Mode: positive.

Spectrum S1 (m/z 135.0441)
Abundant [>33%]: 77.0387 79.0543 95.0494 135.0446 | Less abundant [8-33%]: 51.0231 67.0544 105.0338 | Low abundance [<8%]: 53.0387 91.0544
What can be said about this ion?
The ion is C8H7O2+. Possibly formed in the source. Confidence 1.00. Elutes at 9.5 min.
Peaks:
  51.0231 = C4H3+ loss of C4H4O2
  53.0387 = C4H5+ loss of C4H2O2
  77.0387 = C6H5+ loss of C2H2O2
  79.0543 = C6H7+ loss of C2O2
  91.0544 = C7H7+ loss of CO2
  105.0338 = C7H5O+ loss of CH2O
  135.0446 = C8H7O2+ (precursor)

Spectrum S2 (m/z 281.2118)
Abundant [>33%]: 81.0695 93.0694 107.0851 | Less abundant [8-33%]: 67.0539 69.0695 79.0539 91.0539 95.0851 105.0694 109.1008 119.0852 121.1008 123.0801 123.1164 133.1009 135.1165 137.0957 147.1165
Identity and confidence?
The ion is C17H29O3+. Confidence 1.00. Elutes at 9.6 min.
Peaks:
  67.0539 = C5H7+
  69.0695 = C5H9+
  79.0539 = C6H7+
  81.0695 = C6H9+
  91.0539 = C7H7+ loss of C10H22O3
  93.0694 = C7H9+ loss of C10H20O3
  95.0851 = C7H11+ loss of C10H18O3
  105.0694 = C8H9+ loss of C9H20O3
  107.0851 = C8H11+ loss of C9H18O3
  109.1008 = C8H13+ loss of C9H16O3
  119.0852 = C9H11+ loss of C8H18O3
  121.1008 = C9H13+ loss of C8H16O3
  123.0801 = C8H11O+ loss of C9H18O2
  123.1164 = C9H15+ loss of C8H14O3
  133.1009 = C10H13+ loss of C7H16O3
  135.1165 = C10H15+ loss of C7H14O3
  137.0957 = C9H13O+ loss of C8H16O2
  147.1165 = C11H15+ loss of C6H14O3

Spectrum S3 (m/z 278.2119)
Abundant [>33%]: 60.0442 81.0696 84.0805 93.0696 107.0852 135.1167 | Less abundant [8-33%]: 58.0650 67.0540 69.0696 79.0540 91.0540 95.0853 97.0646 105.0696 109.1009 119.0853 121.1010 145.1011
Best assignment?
The ion is C17H28NO2+. Confidence 0.99. Elutes at 10.1 min.
Peaks:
  58.0650 = C3H8N+
  60.0442 = C2H6NO+
  67.0540 = C5H7+
  69.0696 = C5H9+
  79.0540 = C6H7+ loss of C11H21NO2
  81.0696 = C6H9+ loss of C11H19NO2
  84.0805 = C5H10N+ loss of C12H18O2
  91.0540 = C7H7+ loss of C10H21NO2
  93.0696 = C7H9+ loss of C10H19NO2
  95.0853 = C7H11+ loss of C10H17NO2
  97.0646 = C6H9O+ loss of C11H19NO
  105.0696 = C8H9+ loss of C9H19NO2
  107.0852 = C8H11+ loss of C9H17NO2
  109.1009 = C8H13+ loss of C9H15NO2
  119.0853 = C9H11+ loss of C8H17NO2
  121.1010 = C9H13+ loss of C8H15NO2
  135.1167 = C10H15+ loss of C7H13NO2
  145.1011 = C11H13+ loss of C6H15NO2

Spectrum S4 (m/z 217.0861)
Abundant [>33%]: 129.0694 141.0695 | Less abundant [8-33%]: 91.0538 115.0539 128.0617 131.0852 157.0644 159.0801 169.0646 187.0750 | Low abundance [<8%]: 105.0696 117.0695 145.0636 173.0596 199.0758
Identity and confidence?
The ion is C13H13O3+. Confidence 1.00. Elutes at 9.3 min.
Peaks:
  91.0538 = C7H7+ loss of C6H6O3
  105.0696 = C8H9+ loss of C5H4O3
  115.0539 = C9H7+ loss of C4H6O3
  117.0695 = C9H9+ loss of C4H4O3
  128.0617 = C10H8+•
  129.0694 = C10H9+ loss of C3H4O3
  131.0852 = C10H11+ loss of C3H2O3
  141.0695 = C11H9+ loss of C2H4O3
  145.0636 = C10H9O+ loss of C3H4O2
  157.0644 = C11H9O+ loss of C2H4O2
  159.0801 = C11H11O+ loss of C2H2O2
  169.0646 = C12H9O+ loss of CH4O2
  173.0596 = C11H9O2+ loss of C2H4O
  187.0750 = C12H11O2+ loss of CH2O
  199.0758 = C13H11O2+ loss of H2O

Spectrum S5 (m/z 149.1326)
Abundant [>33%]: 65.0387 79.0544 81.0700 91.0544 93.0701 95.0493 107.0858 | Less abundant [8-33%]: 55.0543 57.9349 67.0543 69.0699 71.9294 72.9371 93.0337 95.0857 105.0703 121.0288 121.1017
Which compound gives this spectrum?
The ion is C11H17+. Confidence 1.00. Elutes at 9.9 min.
Peaks:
  55.0543 = C4H7+ loss of C7H10
  65.0387 = C5H5+ loss of C6H12
  67.0543 = C5H7+ loss of C6H10
  69.0699 = C5H9+ loss of C6H8
  79.0544 = C6H7+ loss of C5H10
  81.0700 = C6H9+ loss of C5H8
  91.0544 = C7H7+ loss of C4H10
  93.0701 = C7H9+ loss of C4H8
  95.0857 = C7H11+ loss of C4H6
  105.0703 = C8H9+ loss of C3H8
  107.0858 = C8H11+ loss of C3H6
  121.1017 = C9H13+ loss of C2H4

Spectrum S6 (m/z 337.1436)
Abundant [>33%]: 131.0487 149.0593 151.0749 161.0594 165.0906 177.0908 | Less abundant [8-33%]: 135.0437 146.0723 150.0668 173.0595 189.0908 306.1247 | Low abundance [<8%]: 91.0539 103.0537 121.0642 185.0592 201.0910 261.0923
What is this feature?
The ion is C21H21O4+. Confidence 0.97. Elutes at 9.8 min.
Peaks:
  91.0539 = C7H7+
  103.0537 = C8H7+
  121.0642 = C8H9O+
  131.0487 = C9H7O+
  135.0437 = C8H7O2+
  146.0723 = C10H10O+•
  149.0593 = C9H9O2+ loss of C12H12O2
  150.0668 = C9H10O2+•
  151.0749 = C9H11O2+ loss of C12H10O2
  161.0594 = C10H9O2+ loss of C11H12O2
  165.0906 = C10H13O2+ loss of C11H8O2
  173.0595 = C11H9O2+ loss of C10H12O2
  177.0908 = C11H13O2+ loss of C10H8O2
  185.0592 = C12H9O2+ loss of C9H12O2
  189.0908 = C12H13O2+ loss of C9H8O2
  201.0910 = C13H13O2+ loss of C8H8O2
  306.1247 = C20H18O3+•

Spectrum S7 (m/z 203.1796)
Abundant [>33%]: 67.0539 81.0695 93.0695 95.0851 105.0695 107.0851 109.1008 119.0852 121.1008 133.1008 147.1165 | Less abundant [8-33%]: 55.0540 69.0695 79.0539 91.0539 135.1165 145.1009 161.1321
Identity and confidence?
The ion is C15H23+. Confidence 1.00. Elutes at 10.7 min.
Peaks:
  55.0540 = C4H7+ loss of C11H16
  67.0539 = C5H7+ loss of C10H16
  69.0695 = C5H9+ loss of C10H14
  79.0539 = C6H7+ loss of C9H16
  81.0695 = C6H9+ loss of C9H14
  91.0539 = C7H7+ loss of C8H16
  93.0695 = C7H9+ loss of C8H14
  95.0851 = C7H11+ loss of C8H12
  105.0695 = C8H9+ loss of C7H14
  107.0851 = C8H11+ loss of C7H12
  109.1008 = C8H13+ loss of C7H10
  119.0852 = C9H11+ loss of C6H12
  121.1008 = C9H13+ loss of C6H10
  133.1008 = C10H13+ loss of C5H10
  135.1165 = C10H15+ loss of C5H8
  145.1009 = C11H13+ loss of C4H10
  147.1165 = C11H15+ loss of C4H8
  161.1321 = C12H17+ loss of C3H6

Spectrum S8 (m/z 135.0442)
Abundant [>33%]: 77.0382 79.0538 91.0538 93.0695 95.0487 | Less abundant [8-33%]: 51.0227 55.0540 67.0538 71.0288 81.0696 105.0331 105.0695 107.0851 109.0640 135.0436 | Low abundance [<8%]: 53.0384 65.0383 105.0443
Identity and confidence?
The ion is C8H7O2+. Confidence 1.00. Elutes at 10.1 min.
Peaks:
  51.0227 = C4H3+ loss of C4H4O2
  53.0384 = C4H5+ loss of C4H2O2
  65.0383 = C5H5+ loss of C3H2O2
  77.0382 = C6H5+ loss of C2H2O2
  79.0538 = C6H7+ loss of C2O2
  91.0538 = C7H7+ loss of CO2
  105.0331 = C7H5O+ loss of CH2O
  135.0436 = C8H7O2+ (precursor)

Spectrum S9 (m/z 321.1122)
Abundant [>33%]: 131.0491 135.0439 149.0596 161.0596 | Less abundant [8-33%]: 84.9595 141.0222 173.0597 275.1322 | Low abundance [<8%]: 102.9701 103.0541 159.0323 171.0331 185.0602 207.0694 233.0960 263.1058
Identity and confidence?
The ion is C20H17O4+. Confidence 0.99. Elutes at 10.1 min.
Peaks:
  103.0541 = C8H7+
  131.0491 = C9H7O+ loss of C11H10O3
  135.0439 = C8H7O2+ loss of C12H10O2
  149.0596 = C9H9O2+ loss of C11H8O2
  161.0596 = C10H9O2+ loss of C10H8O2
  173.0597 = C11H9O2+ loss of C9H8O2
  185.0602 = C12H9O2+ loss of C8H8O2
  233.0960 = C17H13O+ loss of C3H4O3
  263.1058 = C18H15O2+ loss of C2H2O2

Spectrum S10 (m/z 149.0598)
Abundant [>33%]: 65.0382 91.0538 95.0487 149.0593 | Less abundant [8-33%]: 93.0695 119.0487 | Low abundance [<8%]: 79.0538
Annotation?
The ion is C9H9O2+. Confidence 1.00. Elutes at 9.3 min.
Peaks:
  65.0382 = C5H5+ loss of C4H4O2
  79.0538 = C6H7+ loss of C3H2O2
  91.0538 = C7H7+ loss of C2H2O2
  93.0695 = C7H9+ loss of C2O2
  95.0487 = C6H7O+ loss of C3H2O
  119.0487 = C8H7O+ loss of CH2O
  149.0593 = C9H9O2+ (precursor)

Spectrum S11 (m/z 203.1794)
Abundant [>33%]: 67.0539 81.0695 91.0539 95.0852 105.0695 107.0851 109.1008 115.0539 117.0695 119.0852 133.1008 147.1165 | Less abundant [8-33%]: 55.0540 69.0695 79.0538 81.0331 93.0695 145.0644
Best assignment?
The ion is C15H23+. Confidence 1.00. Elutes at 9.4 min.
Peaks:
  55.0540 = C4H7+ loss of C11H16
  67.0539 = C5H7+ loss of C10H16
  69.0695 = C5H9+ loss of C10H14
  79.0538 = C6H7+ loss of C9H16
  81.0695 = C6H9+ loss of C9H14
  91.0539 = C7H7+ loss of C8H16
  93.0695 = C7H9+ loss of C8H14
  95.0852 = C7H11+ loss of C8H12
  105.0695 = C8H9+ loss of C7H14
  107.0851 = C8H11+ loss of C7H12
  109.1008 = C8H13+ loss of C7H10
  117.0695 = C9H9+ loss of C6H14
  119.0852 = C9H11+ loss of C6H12
  133.1008 = C10H13+ loss of C5H10
  147.1165 = C11H15+ loss of C4H8

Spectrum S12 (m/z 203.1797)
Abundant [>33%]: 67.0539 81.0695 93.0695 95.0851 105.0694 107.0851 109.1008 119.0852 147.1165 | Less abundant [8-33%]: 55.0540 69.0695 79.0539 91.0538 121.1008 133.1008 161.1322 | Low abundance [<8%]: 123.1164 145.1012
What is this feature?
The ion is C15H23+. Confidence 1.00. Elutes at 9.6 min.
Peaks:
  55.0540 = C4H7+ loss of C11H16
  67.0539 = C5H7+ loss of C10H16
  69.0695 = C5H9+ loss of C10H14
  79.0539 = C6H7+ loss of C9H16
  81.0695 = C6H9+ loss of C9H14
  91.0538 = C7H7+ loss of C8H16
  93.0695 = C7H9+ loss of C8H14
  95.0851 = C7H11+ loss of C8H12
  105.0694 = C8H9+ loss of C7H14
  107.0851 = C8H11+ loss of C7H12
  109.1008 = C8H13+ loss of C7H10
  119.0852 = C9H11+ loss of C6H12
  121.1008 = C9H13+ loss of C6H10
  123.1164 = C9H15+ loss of C6H8
  133.1008 = C10H13+ loss of C5H10
  145.1012 = C11H13+ loss of C4H10
  147.1165 = C11H15+ loss of C4H8
  161.1322 = C12H17+ loss of C3H6

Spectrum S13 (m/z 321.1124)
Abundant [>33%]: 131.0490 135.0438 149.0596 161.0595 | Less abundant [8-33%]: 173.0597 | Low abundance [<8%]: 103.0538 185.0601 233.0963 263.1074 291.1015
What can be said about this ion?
The ion is C20H17O4+. Confidence 0.99. Elutes at 10.7 min.
Peaks:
  103.0538 = C8H7+
  131.0490 = C9H7O+ loss of C11H10O3
  135.0438 = C8H7O2+ loss of C12H10O2
  149.0596 = C9H9O2+ loss of C11H8O2
  161.0595 = C10H9O2+ loss of C10H8O2
  173.0597 = C11H9O2+ loss of C9H8O2
  185.0601 = C12H9O2+ loss of C8H8O2
  233.0963 = C17H13O+ loss of C3H4O3
  291.1015 = C19H15O3+ loss of CH2O

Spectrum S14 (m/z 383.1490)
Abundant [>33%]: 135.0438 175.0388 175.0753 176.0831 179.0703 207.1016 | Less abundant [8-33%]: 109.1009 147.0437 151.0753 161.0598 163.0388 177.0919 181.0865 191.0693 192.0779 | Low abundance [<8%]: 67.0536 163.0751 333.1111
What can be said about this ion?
The ion is C22H23O6+. Confidence 0.92. Elutes at 9.5 min.
Peaks:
  67.0536 = C5H7+
  109.1009 = C8H13+
  135.0438 = C8H7O2+
  147.0437 = C9H7O2+
  151.0753 = C9H11O2+
  161.0598 = C10H9O2+
  163.0388 = C9H7O3+
  163.0751 = C10H11O2+
  175.0388 = C10H7O3+
  175.0753 = C11H11O2+
  176.0831 = C11H12O2+•
  179.0703 = C10H11O3+
  191.0693 = C11H11O3+ loss of C11H12O3
  207.1016 = C12H15O3+ loss of C10H8O3
  333.1111 = C21H17O4+ loss of CH6O2

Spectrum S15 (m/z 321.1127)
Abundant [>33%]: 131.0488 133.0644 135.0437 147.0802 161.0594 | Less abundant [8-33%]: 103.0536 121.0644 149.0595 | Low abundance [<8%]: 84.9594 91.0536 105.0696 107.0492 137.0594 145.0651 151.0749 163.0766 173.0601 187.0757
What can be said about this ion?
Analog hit: Knemolic acid B | O=C(O)c1c(O)cccc1CCCCCCc1ccc2c(c1)OCO2 | [M+H-H2O]+ | delta -4.0313 | -H4. Ion formula C20H17O4+. Treat the relationship as a lead only. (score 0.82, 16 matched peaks). Elutes at 10.4 min.
Peaks:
  91.0536 = C7H7+
  103.0536 = C8H7+
  105.0696 = C8H9+
  107.0492 = C7H7O+
  121.0644 = C8H9O+
  131.0488 = C9H7O+ loss of C11H10O3
  133.0644 = C9H9O+ loss of C11H8O3
  135.0437 = C8H7O2+ loss of C12H10O2
  137.0594 = C8H9O2+ loss of C12H8O2
  145.0651 = C10H9O+ loss of C10H8O3
  147.0802 = C10H11O+ loss of C10H6O3
  149.0595 = C9H9O2+ loss of C11H8O2
  161.0594 = C10H9O2+ loss of C10H8O2
  173.0601 = C11H9O2+ loss of C9H8O2

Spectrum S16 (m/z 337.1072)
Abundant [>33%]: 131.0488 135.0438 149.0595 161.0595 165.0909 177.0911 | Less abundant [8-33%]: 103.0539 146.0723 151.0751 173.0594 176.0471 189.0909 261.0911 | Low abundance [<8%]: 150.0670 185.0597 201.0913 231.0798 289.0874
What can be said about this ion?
The ion is C20H17O5+. Class: Furanoid lignans. Confidence 1.00. Elutes at 10.7 min.
Peaks:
  103.0539 = C8H7+
  131.0488 = C9H7O+
  135.0438 = C8H7O2+
  149.0595 = C9H9O2+ loss of C11H8O3
  151.0751 = C9H11O2+ loss of C11H6O3
  161.0595 = C10H9O2+ loss of C10H8O3
  173.0594 = C11H9O2+ loss of C9H8O3
  185.0597 = C12H9O2+ loss of C8H8O3
  189.0909 = C12H13O2+ loss of C8H4O3
  201.0913 = C13H13O2+ loss of C7H4O3
  231.0798 = C17H11O+ loss of C3H6O4
  261.0911 = C18H13O2+ loss of C2H4O3

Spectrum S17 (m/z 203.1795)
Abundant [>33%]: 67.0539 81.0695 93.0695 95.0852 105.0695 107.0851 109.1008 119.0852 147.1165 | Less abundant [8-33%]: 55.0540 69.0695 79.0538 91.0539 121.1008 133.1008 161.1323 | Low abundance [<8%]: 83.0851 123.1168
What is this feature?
The ion is C15H23+. Confidence 1.00. Elutes at 10.5 min.
Peaks:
  55.0540 = C4H7+ loss of C11H16
  67.0539 = C5H7+ loss of C10H16
  69.0695 = C5H9+ loss of C10H14
  79.0538 = C6H7+ loss of C9H16
  81.0695 = C6H9+ loss of C9H14
  83.0851 = C6H11+ loss of C9H12
  91.0539 = C7H7+ loss of C8H16
  93.0695 = C7H9+ loss of C8H14
  95.0852 = C7H11+ loss of C8H12
  105.0695 = C8H9+ loss of C7H14
  107.0851 = C8H11+ loss of C7H12
  109.1008 = C8H13+ loss of C7H10
  119.0852 = C9H11+ loss of C6H12
  121.1008 = C9H13+ loss of C6H10
  123.1168 = C9H15+ loss of C6H8
  133.1008 = C10H13+ loss of C5H10
  147.1165 = C11H15+ loss of C4H8
  161.1323 = C12H17+ loss of C3H6

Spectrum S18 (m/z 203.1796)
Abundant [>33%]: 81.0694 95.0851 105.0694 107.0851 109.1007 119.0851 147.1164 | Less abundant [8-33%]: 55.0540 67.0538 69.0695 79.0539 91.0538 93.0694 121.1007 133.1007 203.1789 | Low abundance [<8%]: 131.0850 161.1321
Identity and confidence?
The ion is C15H23+. Confidence 1.00. Elutes at 10.6 min.
Peaks:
  55.0540 = C4H7+ loss of C11H16
  67.0538 = C5H7+ loss of C10H16
  69.0695 = C5H9+ loss of C10H14
  79.0539 = C6H7+ loss of C9H16
  81.0694 = C6H9+ loss of C9H14
  91.0538 = C7H7+ loss of C8H16
  93.0694 = C7H9+ loss of C8H14
  95.0851 = C7H11+ loss of C8H12
  105.0694 = C8H9+ loss of C7H14
  107.0851 = C8H11+ loss of C7H12
  109.1007 = C8H13+ loss of C7H10
  119.0851 = C9H11+ loss of C6H12
  121.1007 = C9H13+ loss of C6H10
  131.0850 = C10H11+ loss of C5H12
  133.1007 = C10H13+ loss of C5H10
  147.1164 = C11H15+ loss of C4H8
  161.1321 = C12H17+ loss of C3H6
  203.1789 = C15H23+ (precursor)

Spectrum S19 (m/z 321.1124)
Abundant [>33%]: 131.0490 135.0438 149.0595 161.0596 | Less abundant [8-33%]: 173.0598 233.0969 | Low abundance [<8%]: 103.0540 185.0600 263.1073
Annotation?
The ion is C20H17O4+. Confidence 0.99. Elutes at 10.0 min.
Peaks:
  103.0540 = C8H7+
  131.0490 = C9H7O+ loss of C11H10O3
  135.0438 = C8H7O2+ loss of C12H10O2
  149.0595 = C9H9O2+ loss of C11H8O2
  161.0596 = C10H9O2+ loss of C10H8O2
  173.0598 = C11H9O2+ loss of C9H8O2
  185.0600 = C12H9O2+ loss of C8H8O2

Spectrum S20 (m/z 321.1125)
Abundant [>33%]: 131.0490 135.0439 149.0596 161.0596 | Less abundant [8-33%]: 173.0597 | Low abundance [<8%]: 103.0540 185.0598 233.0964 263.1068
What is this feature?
The ion is C20H17O4+. Confidence 0.99. Elutes at 9.8 min.
Peaks:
  103.0540 = C8H7+
  131.0490 = C9H7O+ loss of C11H10O3
  135.0439 = C8H7O2+ loss of C12H10O2
  149.0596 = C9H9O2+ loss of C11H8O2
  161.0596 = C10H9O2+ loss of C10H8O2
  173.0597 = C11H9O2+ loss of C9H8O2
  185.0598 = C12H9O2+ loss of C8H8O2
  233.0964 = C17H13O+ loss of C3H4O3
  263.1068 = C18H15O2+ loss of C2H2O2

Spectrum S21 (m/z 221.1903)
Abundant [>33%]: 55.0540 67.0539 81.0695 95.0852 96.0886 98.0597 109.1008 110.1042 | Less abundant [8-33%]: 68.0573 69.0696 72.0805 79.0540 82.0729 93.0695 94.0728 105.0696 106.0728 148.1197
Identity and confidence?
The ion is C15H25O+. Confidence 1.00. Elutes at 10.7 min.
Peaks:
  55.0540 = C4H7+ loss of C11H18O
  67.0539 = C5H7+ loss of C10H18O
  69.0696 = C5H9+ loss of C10H16O
  79.0540 = C6H7+ loss of C9H18O
  81.0695 = C6H9+ loss of C9H16O
  93.0695 = C7H9+ loss of C8H16O
  95.0852 = C7H11+ loss of C8H14O
  105.0696 = C8H9+ loss of C7H16O
  109.1008 = C8H13+ loss of C7H12O
Chance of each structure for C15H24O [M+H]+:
  0.07 Khusimol, C=C1C2CCC(CO)C23CCC(C3)C1(C)C
  0.04 b-Caryophyllene oxide, C=C1CCC2OC2(C)CCC2C1CC2(C)C
  0.89 not listed

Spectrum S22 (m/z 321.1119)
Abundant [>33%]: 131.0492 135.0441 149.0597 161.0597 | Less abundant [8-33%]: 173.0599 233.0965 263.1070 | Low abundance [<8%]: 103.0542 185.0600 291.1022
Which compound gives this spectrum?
The ion is C20H17O4+. Confidence 0.99. Elutes at 9.3 min.
Peaks:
  103.0542 = C8H7+
  131.0492 = C9H7O+ loss of C11H10O3
  135.0441 = C8H7O2+ loss of C12H10O2
  149.0597 = C9H9O2+ loss of C11H8O2
  161.0597 = C10H9O2+ loss of C10H8O2
  173.0599 = C11H9O2+ loss of C9H8O2
  185.0600 = C12H9O2+ loss of C8H8O2
  263.1070 = C18H15O2+ loss of C2H2O2

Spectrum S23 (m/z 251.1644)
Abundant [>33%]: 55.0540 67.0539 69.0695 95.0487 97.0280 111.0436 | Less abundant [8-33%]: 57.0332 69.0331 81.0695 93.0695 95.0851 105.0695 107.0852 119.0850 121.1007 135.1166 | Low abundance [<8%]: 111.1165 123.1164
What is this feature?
The ion is C15H23O3+. Confidence 1.00. Elutes at 9.5 min.
Peaks:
  55.0540 = C4H7+ loss of C11H16O3
  57.0332 = C3H5O+ loss of C12H18O2
  67.0539 = C5H7+ loss of C10H16O3
  69.0331 = C4H5O+ loss of C11H18O2
  69.0695 = C5H9+ loss of C10H14O3
  81.0695 = C6H9+ loss of C9H14O3
  93.0695 = C7H9+ loss of C8H14O3
  95.0487 = C6H7O+ loss of C9H16O2
  95.0851 = C7H11+ loss of C8H12O3
  97.0280 = C5H5O2+ loss of C10H18O
  105.0695 = C8H9+ loss of C7H14O3
  107.0852 = C8H11+ loss of C7H12O3
  111.0436 = C6H7O2+ loss of C9H16O
  111.1165 = C8H15+ loss of C7H8O3
  119.0850 = C9H11+ loss of C6H12O3
  121.1007 = C9H13+ loss of C6H10O3
  123.1164 = C9H15+ loss of C6H8O3
  135.1166 = C10H15+ loss of C5H8O3

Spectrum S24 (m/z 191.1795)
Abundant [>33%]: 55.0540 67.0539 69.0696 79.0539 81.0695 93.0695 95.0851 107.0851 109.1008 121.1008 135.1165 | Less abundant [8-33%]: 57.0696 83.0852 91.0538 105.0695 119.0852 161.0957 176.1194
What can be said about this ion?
The ion is C14H23+. Confidence 1.00. Elutes at 10.1 min.
Peaks:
  55.0540 = C4H7+ loss of C10H16
  57.0696 = C4H9+ loss of C10H14
  67.0539 = C5H7+ loss of C9H16
  69.0696 = C5H9+ loss of C9H14
  79.0539 = C6H7+ loss of C8H16
  81.0695 = C6H9+ loss of C8H14
  83.0852 = C6H11+ loss of C8H12
  91.0538 = C7H7+ loss of C7H16
  93.0695 = C7H9+ loss of C7H14
  95.0851 = C7H11+ loss of C7H12
  105.0695 = C8H9+ loss of C6H14
  107.0851 = C8H11+ loss of C6H12
  109.1008 = C8H13+ loss of C6H10
  119.0852 = C9H11+ loss of C5H12
  121.1008 = C9H13+ loss of C5H10
  135.1165 = C10H15+ loss of C4H8

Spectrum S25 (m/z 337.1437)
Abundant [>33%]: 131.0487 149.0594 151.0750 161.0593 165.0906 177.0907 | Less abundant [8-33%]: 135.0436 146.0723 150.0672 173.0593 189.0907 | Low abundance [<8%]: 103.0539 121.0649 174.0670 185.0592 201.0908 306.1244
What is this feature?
The ion is C21H21O4+. Confidence 0.97. Elutes at 9.7 min.
Peaks:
  103.0539 = C8H7+
  121.0649 = C8H9O+
  131.0487 = C9H7O+
  135.0436 = C8H7O2+
  146.0723 = C10H10O+•
  149.0594 = C9H9O2+ loss of C12H12O2
  151.0750 = C9H11O2+ loss of C12H10O2
  161.0593 = C10H9O2+ loss of C11H12O2
  165.0906 = C10H13O2+ loss of C11H8O2
  173.0593 = C11H9O2+ loss of C10H12O2
  177.0907 = C11H13O2+ loss of C10H8O2
  185.0592 = C12H9O2+ loss of C9H12O2
  189.0907 = C12H13O2+ loss of C9H8O2
  201.0908 = C13H13O2+ loss of C8H8O2

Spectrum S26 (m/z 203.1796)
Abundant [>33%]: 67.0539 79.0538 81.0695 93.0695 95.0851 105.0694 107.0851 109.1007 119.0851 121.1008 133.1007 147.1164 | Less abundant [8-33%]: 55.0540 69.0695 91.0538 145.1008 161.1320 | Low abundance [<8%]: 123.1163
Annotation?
The ion is C15H23+. Confidence 1.00. Elutes at 10.7 min.
Peaks:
  55.0540 = C4H7+ loss of C11H16
  67.0539 = C5H7+ loss of C10H16
  69.0695 = C5H9+ loss of C10H14
  79.0538 = C6H7+ loss of C9H16
  81.0695 = C6H9+ loss of C9H14
  91.0538 = C7H7+ loss of C8H16
  93.0695 = C7H9+ loss of C8H14
  95.0851 = C7H11+ loss of C8H12
  105.0694 = C8H9+ loss of C7H14
  107.0851 = C8H11+ loss of C7H12
  109.1007 = C8H13+ loss of C7H10
  119.0851 = C9H11+ loss of C6H12
  121.1008 = C9H13+ loss of C6H10
  123.1163 = C9H15+ loss of C6H8
  133.1007 = C10H13+ loss of C5H10
  145.1008 = C11H13+ loss of C4H10
  147.1164 = C11H15+ loss of C4H8
  161.1320 = C12H17+ loss of C3H6

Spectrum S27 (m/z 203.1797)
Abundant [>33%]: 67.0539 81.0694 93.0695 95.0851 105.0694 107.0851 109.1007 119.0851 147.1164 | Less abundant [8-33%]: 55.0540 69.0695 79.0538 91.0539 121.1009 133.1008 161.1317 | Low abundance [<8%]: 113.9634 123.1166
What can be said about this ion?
The ion is C15H23+. Confidence 1.00. Elutes at 10.4 min.
Peaks:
  55.0540 = C4H7+ loss of C11H16
  67.0539 = C5H7+ loss of C10H16
  69.0695 = C5H9+ loss of C10H14
  79.0538 = C6H7+ loss of C9H16
  81.0694 = C6H9+ loss of C9H14
  91.0539 = C7H7+ loss of C8H16
  93.0695 = C7H9+ loss of C8H14
  95.0851 = C7H11+ loss of C8H12
  105.0694 = C8H9+ loss of C7H14
  107.0851 = C8H11+ loss of C7H12
  109.1007 = C8H13+ loss of C7H10
  119.0851 = C9H11+ loss of C6H12
  121.1009 = C9H13+ loss of C6H10
  123.1166 = C9H15+ loss of C6H8
  133.1008 = C10H13+ loss of C5H10
  147.1164 = C11H15+ loss of C4H8
  161.1317 = C12H17+ loss of C3H6

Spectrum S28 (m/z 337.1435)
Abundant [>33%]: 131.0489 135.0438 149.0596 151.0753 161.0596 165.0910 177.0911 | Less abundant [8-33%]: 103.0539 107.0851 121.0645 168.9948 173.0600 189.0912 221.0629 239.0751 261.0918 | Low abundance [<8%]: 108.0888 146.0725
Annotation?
The ion is C21H21O4+. Confidence 0.97. Elutes at 10.0 min.
Peaks:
  103.0539 = C8H7+
  107.0851 = C8H11+
  121.0645 = C8H9O+
  131.0489 = C9H7O+
  135.0438 = C8H7O2+
  149.0596 = C9H9O2+ loss of C12H12O2
  151.0753 = C9H11O2+ loss of C12H10O2
  161.0596 = C10H9O2+ loss of C11H12O2
  165.0910 = C10H13O2+ loss of C11H8O2
  173.0600 = C11H9O2+ loss of C10H12O2
  177.0911 = C11H13O2+ loss of C10H8O2
  189.0912 = C12H13O2+ loss of C9H8O2

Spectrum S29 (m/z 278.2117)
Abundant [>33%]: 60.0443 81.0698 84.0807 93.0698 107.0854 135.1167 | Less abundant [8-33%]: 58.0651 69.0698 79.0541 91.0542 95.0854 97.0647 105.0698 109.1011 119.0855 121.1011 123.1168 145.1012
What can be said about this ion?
The ion is C17H28NO2+. Confidence 0.99. Elutes at 10.1 min.
Peaks:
  58.0651 = C3H8N+
  60.0443 = C2H6NO+
  69.0698 = C5H9+
  79.0541 = C6H7+ loss of C11H21NO2
  81.0698 = C6H9+ loss of C11H19NO2
  84.0807 = C5H10N+ loss of C12H18O2
  91.0542 = C7H7+ loss of C10H21NO2
  93.0698 = C7H9+ loss of C10H19NO2
  95.0854 = C7H11+ loss of C10H17NO2
  97.0647 = C6H9O+ loss of C11H19NO
  105.0698 = C8H9+ loss of C9H19NO2
  107.0854 = C8H11+ loss of C9H17NO2
  109.1011 = C8H13+ loss of C9H15NO2
  119.0855 = C9H11+ loss of C8H17NO2
  121.1011 = C9H13+ loss of C8H15NO2
  123.1168 = C9H15+ loss of C8H13NO2
  135.1167 = C10H15+ loss of C7H13NO2
  145.1012 = C11H13+ loss of C6H15NO2

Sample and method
Sample origin: Piper nigrum
Preparation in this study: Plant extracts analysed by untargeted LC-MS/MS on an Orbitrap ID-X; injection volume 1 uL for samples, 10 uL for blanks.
Method: Orbitrap ID-X, LC-MS/MS
Title: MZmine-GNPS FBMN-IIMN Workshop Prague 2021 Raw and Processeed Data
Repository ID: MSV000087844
